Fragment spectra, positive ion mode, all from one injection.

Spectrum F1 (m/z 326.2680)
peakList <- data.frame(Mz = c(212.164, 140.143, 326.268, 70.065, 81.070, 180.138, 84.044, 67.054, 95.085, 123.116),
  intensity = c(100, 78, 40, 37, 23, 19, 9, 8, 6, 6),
  ion = c("C12H22NO2+", "C9H18N+", "C19H36NO3+ precursor", "C4H8N+", "C6H9+", "C11H18NO+", "C4H6NO+", "C5H7+", "C7H11+", "C9H15+"))
Which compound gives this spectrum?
Ion formula C19H36NO3+; adduct and structure open. (p = 0.99). Retention 12.7 min.

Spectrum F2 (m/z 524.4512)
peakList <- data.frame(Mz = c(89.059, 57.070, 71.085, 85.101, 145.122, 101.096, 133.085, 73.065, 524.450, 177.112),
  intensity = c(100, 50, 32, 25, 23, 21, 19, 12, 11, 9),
  ion = c(NA, "C4H9+", "C5H11+", "C6H13+", "C8H17O2+", "C6H13O+", NA, "C4H9O+", "C28H62NO7+ precursor", NA))
Best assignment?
Ion C28H62NO7+, likely [M+NH4]+ of C28H58O7; structure open. (p = 0.93). Retention 12.8 min.
Ranked candidates for C28H58O7 [M+NH4]+: CCCCCCCCCCCCCCCCOCCOCCOCCOCCOCCOCCO (62%) | other (38%)

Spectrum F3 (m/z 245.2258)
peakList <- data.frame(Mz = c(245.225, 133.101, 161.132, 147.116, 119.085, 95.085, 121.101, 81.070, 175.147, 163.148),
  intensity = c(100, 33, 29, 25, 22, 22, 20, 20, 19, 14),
  ion = c("C18H29+ precursor", "C10H13+", "C12H17+ (C6H12 lost)", "C11H15+ (C7H14 lost)", "C9H11+", "C7H11+", "C9H13+", "C6H9+", "C13H19+ (C5H10 lost)", "C12H19+ (C6H10 lost)"))
Best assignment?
Ion formula C18H29+; adduct and structure open. (p = 1.00). Retention 12.8 min.

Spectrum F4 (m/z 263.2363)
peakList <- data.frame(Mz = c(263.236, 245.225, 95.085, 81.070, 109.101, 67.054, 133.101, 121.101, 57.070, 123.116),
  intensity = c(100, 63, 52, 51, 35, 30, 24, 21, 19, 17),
  ion = c("C18H31O+ precursor", "C18H29+ (H2O lost)", "C7H11+", "C6H9+", "C8H13+", "C5H7+", "C10H13+", "C9H13+", "C4H9+", "C9H15+"))
Annotation?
Ion formula C18H31O+; adduct and structure open. Likely class: Fatty Acyls. (p = 1.00). Retention 12.9 min.

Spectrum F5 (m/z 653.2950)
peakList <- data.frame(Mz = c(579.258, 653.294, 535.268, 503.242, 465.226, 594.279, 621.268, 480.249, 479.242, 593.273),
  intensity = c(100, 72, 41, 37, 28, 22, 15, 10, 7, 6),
  ion = c("C34H35N4O5+ (C3H6O2 lost)", "C37H41N4O7+ precursor", NA, NA, NA, NA, "C36H37N4O6+ (CH4O lost)", NA, "C30H31N4O2+", "C35H37N4O5+ (C2H4O2 lost)"))
Which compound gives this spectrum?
Ion C37H41N4O7+, likely [M+H]+ of C37H40N4O7; structure open. Likely class: Tetrapyrroles and derivatives. (p = 0.96). Retention 13.1 min.
Ranked candidates for C37H40N4O7 [M+H]+: C=Cc1c(C)c2cc3nc(c4c5nc(cc6[nH]c(cc1[nH]2)c(C)c6CC)C(C)=C5C(=O)OC4(OC)C(=O)OC)C(CCC(=O)OC)C3C (30%) | C=Cc1c2[nH]c(c1C)C=C1N=C(C(=C(O)C(=O)OC)C3=NC(=CC4=NC(=C2)C(C)=C4CC)C(C)=C3C(=O)OC)C(CCC(=O)OC)C1C (24%) | CCC1=C(C=O)c2cc3[nH]c(cc4nc(c5c6[nH]c(cc1n2)c(C)c6C(=O)C5(OC)C(=O)OC)C(CCC(=O)OC)C4C)c(C)c3CC (in silico) (3%) | other (43%)

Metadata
Source given for the study: environmental samples
Material: algae extract 45% in marine DOM
Extract: PPL solid-phase extraction
Method: laboratory 16
Title: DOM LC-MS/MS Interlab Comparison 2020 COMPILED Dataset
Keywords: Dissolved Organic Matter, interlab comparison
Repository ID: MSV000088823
